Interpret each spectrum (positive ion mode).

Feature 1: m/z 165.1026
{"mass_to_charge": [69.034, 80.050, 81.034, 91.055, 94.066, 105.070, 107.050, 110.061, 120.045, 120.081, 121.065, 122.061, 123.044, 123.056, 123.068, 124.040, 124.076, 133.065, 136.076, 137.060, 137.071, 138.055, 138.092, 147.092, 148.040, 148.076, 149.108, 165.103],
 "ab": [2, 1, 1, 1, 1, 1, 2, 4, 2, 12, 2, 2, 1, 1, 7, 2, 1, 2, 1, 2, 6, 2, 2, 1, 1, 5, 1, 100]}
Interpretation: Ion formula C9H13N2O+; adduct and structure open. (p = 1.00). tR 64 s.
Peaks:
m/z 165.103 precursor
m/z 148.076 C9H10NO+
m/z 147.092 C9H11N2+
m/z 138.092 C8H12NO+
m/z 137.071 C7H9N2O+
m/z 136.076 C8H10NO+
m/z 124.076 C7H10NO+
m/z 123.068 C7H9NO+•
m/z 123.056 C6H7N2O+
m/z 122.061 C7H8NO+
m/z 121.065 C8H9O+
m/z 120.081 C8H10N+
m/z 120.045 C7H6NO+
m/z 110.061 C6H8NO+
m/z 107.050 C7H7O+
m/z 105.070 C8H9+
m/z 94.066 C6H8N+
m/z 91.055 C7H7+
m/z 81.034 C5H5O+
m/z 80.050 C5H6N+
m/z 69.034 C4H5O+

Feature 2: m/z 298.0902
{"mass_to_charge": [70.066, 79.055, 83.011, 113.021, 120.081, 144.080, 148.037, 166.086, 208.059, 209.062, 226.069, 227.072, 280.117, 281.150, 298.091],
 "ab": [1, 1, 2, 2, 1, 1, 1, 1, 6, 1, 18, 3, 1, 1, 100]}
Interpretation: Level 3: related to the [M+Na]+ ion of N-Acetylmuramic Acid, CC(=O)NC1C(O)OC(CO)C(O)C1OC(C)C(=O)O, with -H2O (-18.0106 Da). Ion formula C11H17NNaO7+. The link is tentative. tR 67 s.
Peaks:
m/z 298.091 precursor
m/z 226.069 C8H13NNaO5+
m/z 208.059 C8H11NNaO4+
m/z 148.037 C6H7NNaO2+
m/z 113.021 C3H6NaO3+
m/z 83.011 C2H4NaO2+
m/z 70.066 C4H8N+

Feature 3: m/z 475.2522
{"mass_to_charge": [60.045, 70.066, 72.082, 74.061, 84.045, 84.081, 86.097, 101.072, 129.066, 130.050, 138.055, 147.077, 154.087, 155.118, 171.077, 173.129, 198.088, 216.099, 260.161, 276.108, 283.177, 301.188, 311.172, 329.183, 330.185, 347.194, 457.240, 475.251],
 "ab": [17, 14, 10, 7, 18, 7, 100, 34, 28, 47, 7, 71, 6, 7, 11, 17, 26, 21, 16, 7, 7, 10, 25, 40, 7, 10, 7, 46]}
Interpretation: C19H35N6O8+; most likely C19H34N6O8 as [M+H]+. No structure assigned. (p = 0.99). tR 65 s.
Peaks:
m/z 475.251 precursor
m/z 347.194 C14H27N4O6+
m/z 329.183 C14H25N4O5+
m/z 301.188 C13H25N4O4+
m/z 283.177 C12H27O7+
m/z 216.099 C8H14N3O4+
m/z 198.088 C8H12N3O3+
m/z 173.129 C8H17N2O2+
m/z 171.077 C7H11N2O3+
m/z 155.118 C8H15N2O+
m/z 154.087 C8H12NO2+
m/z 147.077 C5H11N2O3+
m/z 138.055 C7H8NO2+
m/z 130.050 C5H8NO3+
m/z 129.066 C5H9N2O2+
m/z 101.072 C4H9N2O+
m/z 86.097 C5H12N+
m/z 84.081 C5H10N+
m/z 84.045 C4H6NO+
m/z 74.061 C3H8NO+
m/z 72.082 C4H10N+
m/z 70.066 C4H8N+
m/z 60.045 C2H6NO+

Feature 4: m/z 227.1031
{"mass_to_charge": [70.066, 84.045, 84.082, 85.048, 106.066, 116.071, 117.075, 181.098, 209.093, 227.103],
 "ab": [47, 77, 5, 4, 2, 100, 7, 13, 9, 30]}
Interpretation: [M+H]+, C10H14N2O4, O=C1CCC(C(=O)N2CCCC2C(=O)O)N1, PyroGlu-Pro [level 2] Regioisomers cannot be ruled out by MS2. tR 69 s.
Peaks:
m/z 227.103 precursor
m/z 209.093 C10H13N2O3+
m/z 181.098 C9H13N2O2+
m/z 116.071 C5H10NO2+
m/z 84.082 C5H10N+
m/z 84.045 C4H6NO+ from *C1CCC(=O)N1
m/z 70.066 C4H8N+ pyrrolinium (proline/pyrrolidine immonium)

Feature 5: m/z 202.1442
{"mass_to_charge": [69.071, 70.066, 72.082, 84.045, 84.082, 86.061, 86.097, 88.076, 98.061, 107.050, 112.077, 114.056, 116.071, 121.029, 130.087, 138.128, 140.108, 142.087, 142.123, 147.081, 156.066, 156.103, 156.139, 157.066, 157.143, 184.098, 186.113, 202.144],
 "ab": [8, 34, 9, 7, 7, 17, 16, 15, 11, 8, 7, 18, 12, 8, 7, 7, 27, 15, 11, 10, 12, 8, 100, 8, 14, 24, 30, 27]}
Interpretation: C10H20NO3+; most likely C10H19NO3 as [M+H]+. No structure assigned. (p = 0.98). tR 64 s.
Peaks:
m/z 202.144 precursor
m/z 186.113 C9H16NO3+
m/z 156.139 C9H18NO+
m/z 156.103 C8H14NO2+
m/z 142.123 C8H16NO+
m/z 142.087 C7H12NO2+
m/z 140.108 C8H14NO+
m/z 138.128 C9H16N+
m/z 130.087 C6H12NO2+
m/z 116.071 C5H10NO2+
m/z 114.056 C5H8NO2+
m/z 112.077 C6H10NO+
m/z 107.050 C7H7O+
m/z 98.061 C5H8NO+
m/z 88.076 C4H10NO+
m/z 86.097 C5H12N+
m/z 86.061 C4H8NO+
m/z 84.082 C5H10N+
m/z 84.045 C4H6NO+
m/z 72.082 C4H10N+
m/z 70.066 C4H8N+
m/z 69.071 C5H9+

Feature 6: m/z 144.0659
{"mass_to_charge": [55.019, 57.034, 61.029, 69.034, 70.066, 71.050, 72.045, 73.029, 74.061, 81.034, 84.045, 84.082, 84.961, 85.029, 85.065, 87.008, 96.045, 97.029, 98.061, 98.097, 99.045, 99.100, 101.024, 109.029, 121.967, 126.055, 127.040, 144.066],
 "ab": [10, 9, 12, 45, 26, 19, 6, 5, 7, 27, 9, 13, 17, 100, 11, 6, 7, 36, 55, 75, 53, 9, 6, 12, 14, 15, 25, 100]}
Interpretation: Ion formula C6H10NO3+; adduct and structure open. Possibly formed in the source. (p = 0.99). tR 67 s.
Peaks:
m/z 144.066 precursor
m/z 127.040 C6H7O3+
m/z 126.055 C6H8NO2+
m/z 109.029 C6H5O2+
m/z 101.024 C4H5O3+
m/z 99.045 C5H7O2+
m/z 98.061 C5H8NO+
m/z 97.029 C5H5O2+
m/z 96.045 C5H6NO+
m/z 87.008 C3H3O3+
m/z 85.065 C5H9O+
m/z 85.029 C4H5O2+
m/z 84.045 C4H6NO+
m/z 81.034 C5H5O+
m/z 74.061 C3H8NO+
m/z 73.029 C3H5O2+
m/z 72.045 C3H6NO+
m/z 71.050 C4H7O+
m/z 70.066 C4H8N+
m/z 69.034 C4H5O+
m/z 61.029 C2H5O2+
m/z 57.034 C3H5O+
m/z 55.019 C3H3O+

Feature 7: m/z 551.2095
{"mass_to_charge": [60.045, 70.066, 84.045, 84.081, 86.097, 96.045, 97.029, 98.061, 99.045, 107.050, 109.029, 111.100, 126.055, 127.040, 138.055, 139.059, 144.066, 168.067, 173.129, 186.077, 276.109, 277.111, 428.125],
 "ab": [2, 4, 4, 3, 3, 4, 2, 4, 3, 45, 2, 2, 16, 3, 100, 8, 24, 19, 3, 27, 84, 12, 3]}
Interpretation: Ion formula C22H35N2O14+; adduct and structure open. (p = 0.94). tR 67 s.
Peaks:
m/z 276.109 C11H18NO7+
m/z 186.077 C8H12NO4+
m/z 168.067 C8H10NO3+
m/z 144.066 C6H10NO3+
m/z 138.055 C7H8NO2+
m/z 126.055 C6H8NO2+
m/z 107.050 C7H7O+
m/z 98.061 C5H8NO+
m/z 70.066 C4H8N+

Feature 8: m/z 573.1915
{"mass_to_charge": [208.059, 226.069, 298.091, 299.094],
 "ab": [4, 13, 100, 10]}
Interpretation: C22H34N2NaO14+; most likely C11H17NO7 as [2M+Na]+. No structure assigned. This ion alone may not settle the call. (p = 0.92). tR 67 s.
Peaks:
m/z 298.091 C11H17NNaO7+
m/z 226.069 C8H13NNaO5+

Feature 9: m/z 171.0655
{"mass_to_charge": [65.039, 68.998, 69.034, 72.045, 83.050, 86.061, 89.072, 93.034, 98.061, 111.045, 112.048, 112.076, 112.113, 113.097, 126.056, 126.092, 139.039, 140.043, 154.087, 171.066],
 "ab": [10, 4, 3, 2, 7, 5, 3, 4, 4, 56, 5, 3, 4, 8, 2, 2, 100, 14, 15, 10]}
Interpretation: C8H11O4+; most likely C8H10O4 as [M+H]+. No structure assigned. (p = 0.95). tR 69 s.
Peaks:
m/z 171.066 precursor
m/z 139.039 C7H7O3+
m/z 111.045 C6H7O2+
m/z 93.034 C6H5O+
m/z 83.050 C5H7O+
m/z 68.998 C3HO2+
m/z 65.039 C5H5+

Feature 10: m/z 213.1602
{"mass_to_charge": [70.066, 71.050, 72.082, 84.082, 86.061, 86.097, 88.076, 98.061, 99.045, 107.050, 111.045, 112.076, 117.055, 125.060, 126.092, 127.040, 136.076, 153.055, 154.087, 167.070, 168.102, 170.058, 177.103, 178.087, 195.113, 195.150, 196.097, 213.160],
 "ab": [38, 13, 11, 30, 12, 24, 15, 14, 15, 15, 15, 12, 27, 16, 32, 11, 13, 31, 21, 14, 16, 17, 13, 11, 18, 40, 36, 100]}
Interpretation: Ion formula C11H21N2O2+; adduct and structure open. (p = 0.96). tR 68 s.
Peaks:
m/z 213.160 precursor
m/z 195.150 C11H19N2O+
m/z 168.102 C9H14NO2+
m/z 154.087 C8H12NO2+
m/z 136.076 C8H10NO+
m/z 126.092 C7H12NO+
m/z 125.060 C7H9O2+
m/z 112.076 C6H10NO+
m/z 111.045 C6H7O2+
m/z 107.050 C7H7O+
m/z 99.045 C5H7O2+
m/z 98.061 C5H8NO+
m/z 88.076 C4H10NO+
m/z 86.097 C5H12N+
m/z 86.061 C4H8NO+
m/z 84.082 C5H10N+
m/z 72.082 C4H10N+
m/z 71.050 C4H7O+
m/z 70.066 C4H8N+

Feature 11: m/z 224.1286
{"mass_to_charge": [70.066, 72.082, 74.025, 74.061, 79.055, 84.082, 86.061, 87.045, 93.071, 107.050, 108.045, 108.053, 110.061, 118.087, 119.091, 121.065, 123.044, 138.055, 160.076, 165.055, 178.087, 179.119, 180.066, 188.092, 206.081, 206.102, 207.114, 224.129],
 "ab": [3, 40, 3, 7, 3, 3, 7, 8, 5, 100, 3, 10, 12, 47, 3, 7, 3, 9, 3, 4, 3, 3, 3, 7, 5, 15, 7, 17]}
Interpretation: Ion formula C12H18NO3+; adduct and structure open. (p = 1.00). tR 65 s.
Peaks:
m/z 224.129 precursor
m/z 165.055 C9H9O3+
m/z 138.055 C7H8NO2+
m/z 121.065 C8H9O+
m/z 118.087 C5H12NO2+
m/z 110.061 C6H8NO+
m/z 107.050 C7H7O+
m/z 93.071 C7H9+
m/z 87.045 C4H7O2+
m/z 86.061 C4H8NO+
m/z 74.061 C3H8NO+
m/z 72.082 C4H10N+

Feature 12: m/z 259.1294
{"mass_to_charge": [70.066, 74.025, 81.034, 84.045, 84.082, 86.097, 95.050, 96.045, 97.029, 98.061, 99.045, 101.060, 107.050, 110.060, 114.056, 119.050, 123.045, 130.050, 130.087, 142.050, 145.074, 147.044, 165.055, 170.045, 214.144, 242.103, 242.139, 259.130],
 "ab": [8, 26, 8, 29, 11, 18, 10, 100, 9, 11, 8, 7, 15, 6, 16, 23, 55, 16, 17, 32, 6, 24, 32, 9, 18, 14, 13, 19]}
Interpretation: Ion formula C11H19N2O5+; adduct and structure open. (p = 0.98). tR 68 s.
Peaks:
m/z 259.130 precursor
m/z 242.103 C11H16NO5+
m/z 170.045 C7H8NO4+
m/z 165.055 C9H9O3+
m/z 147.044 C9H7O2+
m/z 142.050 C6H8NO3+
m/z 130.087 C6H12NO2+
m/z 130.050 C5H8NO3+
m/z 123.045 C7H7O2+
m/z 119.050 C8H7O+
m/z 114.056 C5H8NO2+
m/z 110.060 C6H8NO+
m/z 107.050 C7H7O+
m/z 101.060 C5H9O2+
m/z 99.045 C5H7O2+
m/z 98.061 C5H8NO+
m/z 97.029 C5H5O2+
m/z 96.045 C5H6NO+
m/z 95.050 C6H7O+
m/z 86.097 C5H12N+
m/z 84.082 C5H10N+
m/z 84.045 C4H6NO+
m/z 81.034 C5H5O+
m/z 74.025 C2H4NO2+
m/z 70.066 C4H8N+

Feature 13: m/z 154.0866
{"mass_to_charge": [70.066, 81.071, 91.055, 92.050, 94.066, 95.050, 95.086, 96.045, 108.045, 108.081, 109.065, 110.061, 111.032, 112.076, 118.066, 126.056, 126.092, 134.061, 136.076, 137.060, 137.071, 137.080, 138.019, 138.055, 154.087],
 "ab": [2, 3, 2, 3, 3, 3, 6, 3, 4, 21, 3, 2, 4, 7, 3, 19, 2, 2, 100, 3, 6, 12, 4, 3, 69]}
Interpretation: Ion formula C8H12NO2+; adduct and structure open. (p = 1.00). tR 64 s.
Peaks:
m/z 154.087 precursor
m/z 136.076 C8H10NO+
m/z 126.056 C6H8NO2+
m/z 112.076 C6H10NO+
m/z 108.081 C7H10N+
m/z 95.086 C7H11+

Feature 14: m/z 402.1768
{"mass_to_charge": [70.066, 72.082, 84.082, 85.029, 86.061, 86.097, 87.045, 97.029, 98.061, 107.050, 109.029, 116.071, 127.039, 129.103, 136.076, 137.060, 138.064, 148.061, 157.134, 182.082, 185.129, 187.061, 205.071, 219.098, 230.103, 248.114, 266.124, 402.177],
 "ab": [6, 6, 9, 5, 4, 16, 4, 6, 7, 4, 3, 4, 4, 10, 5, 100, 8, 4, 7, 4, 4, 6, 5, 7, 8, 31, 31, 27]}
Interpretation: C18H28NO9+; most likely C18H27NO9 as [M+H]+. No structure assigned. (p = 0.96). tR 65 s.
Peaks:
m/z 402.177 precursor
m/z 266.124 C10H20NO7+
m/z 248.114 C10H18NO6+
m/z 230.103 C10H16NO5+
m/z 205.071 C8H13O6+
m/z 187.061 C8H11O5+
m/z 182.082 C9H12NO3+
m/z 137.060 C8H9O2+
m/z 136.076 C8H10NO+
m/z 127.039 C6H7O3+
m/z 98.061 C5H8NO+
m/z 97.029 C5H5O2+
m/z 87.045 C4H7O2+
m/z 86.097 C5H12N+
m/z 86.061 C4H8NO+
m/z 85.029 C4H5O2+
m/z 84.082 C5H10N+
m/z 72.082 C4H10N+
m/z 70.066 C4H8N+

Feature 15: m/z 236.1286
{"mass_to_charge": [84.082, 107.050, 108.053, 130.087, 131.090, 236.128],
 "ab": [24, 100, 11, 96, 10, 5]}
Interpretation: C13H18NO3+; most likely C13H17NO3 as [M+H]+. No structure assigned. (p = 0.98). tR 69 s.
Peaks:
m/z 236.128 precursor
m/z 130.087 C6H12NO2+
m/z 107.050 C7H7O+
m/z 84.082 C5H10N+

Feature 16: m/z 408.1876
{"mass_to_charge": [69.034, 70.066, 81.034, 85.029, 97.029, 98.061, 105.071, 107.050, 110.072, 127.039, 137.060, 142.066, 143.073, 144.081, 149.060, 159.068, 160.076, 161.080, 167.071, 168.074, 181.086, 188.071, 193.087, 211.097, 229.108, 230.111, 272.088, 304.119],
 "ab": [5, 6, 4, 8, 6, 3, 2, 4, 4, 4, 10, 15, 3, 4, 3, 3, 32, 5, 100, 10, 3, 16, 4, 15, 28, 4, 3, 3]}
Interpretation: Ion formula C17H30NO10+; adduct and structure open. (p = 1.00). tR 65 s.
Peaks:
m/z 229.108 C11H17O5+
m/z 211.097 C11H15O4+
m/z 193.087 C11H13O3+
m/z 188.071 C11H10NO2+
m/z 167.071 C9H11O3+
m/z 160.076 C10H10NO+
m/z 137.060 C8H9O2+
m/z 127.039 C6H7O3+
m/z 107.050 C7H7O+
m/z 97.029 C5H5O2+
m/z 85.029 C4H5O2+
m/z 69.034 C4H5O+

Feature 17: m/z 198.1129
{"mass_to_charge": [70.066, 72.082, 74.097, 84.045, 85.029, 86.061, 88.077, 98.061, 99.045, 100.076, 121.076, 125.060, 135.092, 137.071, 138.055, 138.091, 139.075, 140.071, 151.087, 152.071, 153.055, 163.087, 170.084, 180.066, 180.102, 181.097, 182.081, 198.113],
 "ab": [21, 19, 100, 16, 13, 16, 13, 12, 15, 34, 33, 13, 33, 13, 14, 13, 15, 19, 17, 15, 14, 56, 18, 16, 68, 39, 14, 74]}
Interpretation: Ion formula C10H16NO3+; adduct and structure open. (p = 0.99). tR 68 s.
Peaks:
m/z 198.113 precursor
m/z 182.081 C9H12NO3+
m/z 153.055 C8H9O3+
m/z 152.071 C8H10NO2+
m/z 140.071 C7H10NO2+
m/z 139.075 C8H11O2+
m/z 138.091 C8H12NO+
m/z 138.055 C7H8NO2+
m/z 125.060 C7H9O2+
m/z 100.076 C5H10NO+
m/z 99.045 C5H7O2+
m/z 98.061 C5H8NO+
m/z 88.077 C4H10NO+
m/z 86.061 C4H8NO+
m/z 85.029 C4H5O2+
m/z 84.045 C4H6NO+
m/z 74.097 C4H12N+
m/z 72.082 C4H10N+
m/z 70.066 C4H8N+

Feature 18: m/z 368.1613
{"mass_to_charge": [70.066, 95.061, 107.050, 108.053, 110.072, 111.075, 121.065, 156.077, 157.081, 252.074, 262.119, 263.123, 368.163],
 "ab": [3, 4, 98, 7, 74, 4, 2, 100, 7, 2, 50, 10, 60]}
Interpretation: Formula C20H21N3O4 ([M+H]+), rings plus double bonds: 12. No structure assigned. tR 64 s.
Peaks:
m/z 368.163 precursor
m/z 262.119 C13H16N3O3+
m/z 156.077 C6H10N3O2+
m/z 110.072 C5H8N3+
m/z 107.050 C7H7O+
m/z 95.061 C5H7N2+

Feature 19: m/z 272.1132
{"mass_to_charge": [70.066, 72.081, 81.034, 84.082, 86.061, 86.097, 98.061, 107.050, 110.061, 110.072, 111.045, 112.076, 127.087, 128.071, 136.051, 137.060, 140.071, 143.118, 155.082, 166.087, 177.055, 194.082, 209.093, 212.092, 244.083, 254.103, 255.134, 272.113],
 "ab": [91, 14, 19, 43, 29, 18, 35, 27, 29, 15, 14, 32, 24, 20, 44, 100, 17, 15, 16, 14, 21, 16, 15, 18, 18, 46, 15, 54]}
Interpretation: Ion formula C12H18NO6+; adduct and structure open. (p = 0.94). tR 66 s.
Peaks:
m/z 272.113 precursor
m/z 244.083 C10H14NO6+
m/z 212.092 C10H14NO4+
m/z 194.082 C10H12NO3+
m/z 177.055 C10H9O3+
m/z 166.087 C9H12NO2+
m/z 140.071 C7H10NO2+
m/z 137.060 C8H9O2+
m/z 128.071 C6H10NO2+
m/z 112.076 C6H10NO+
m/z 111.045 C6H7O2+
m/z 110.061 C6H8NO+
m/z 107.050 C7H7O+
m/z 98.061 C5H8NO+
m/z 86.097 C5H12N+
m/z 86.061 C4H8NO+
m/z 84.082 C5H10N+
m/z 81.034 C5H5O+
m/z 72.081 C4H10N+
m/z 70.066 C4H8N+

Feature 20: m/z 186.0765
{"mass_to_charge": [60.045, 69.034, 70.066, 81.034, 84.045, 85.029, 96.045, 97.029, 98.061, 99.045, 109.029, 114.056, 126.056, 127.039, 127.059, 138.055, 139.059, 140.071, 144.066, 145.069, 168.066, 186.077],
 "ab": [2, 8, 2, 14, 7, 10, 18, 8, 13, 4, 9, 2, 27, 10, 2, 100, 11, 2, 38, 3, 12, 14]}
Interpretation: Ion formula C8H12NO4+; adduct and structure open. (p = 1.00). tR 66 s.
Peaks:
m/z 186.077 precursor
m/z 168.066 C8H10NO3+
m/z 144.066 C6H10NO3+
m/z 138.055 C7H8NO2+
m/z 127.039 C6H7O3+
m/z 126.056 C6H8NO2+
m/z 109.029 C6H5O2+
m/z 99.045 C5H7O2+
m/z 98.061 C5H8NO+
m/z 97.029 C5H5O2+
m/z 96.045 C5H6NO+
m/z 85.029 C4H5O2+
m/z 84.045 C4H6NO+
m/z 81.034 C5H5O+
m/z 69.034 C4H5O+

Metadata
Source: Cyrtopodium glutiniferum
MS platform: Q Exactive Plus
Preparation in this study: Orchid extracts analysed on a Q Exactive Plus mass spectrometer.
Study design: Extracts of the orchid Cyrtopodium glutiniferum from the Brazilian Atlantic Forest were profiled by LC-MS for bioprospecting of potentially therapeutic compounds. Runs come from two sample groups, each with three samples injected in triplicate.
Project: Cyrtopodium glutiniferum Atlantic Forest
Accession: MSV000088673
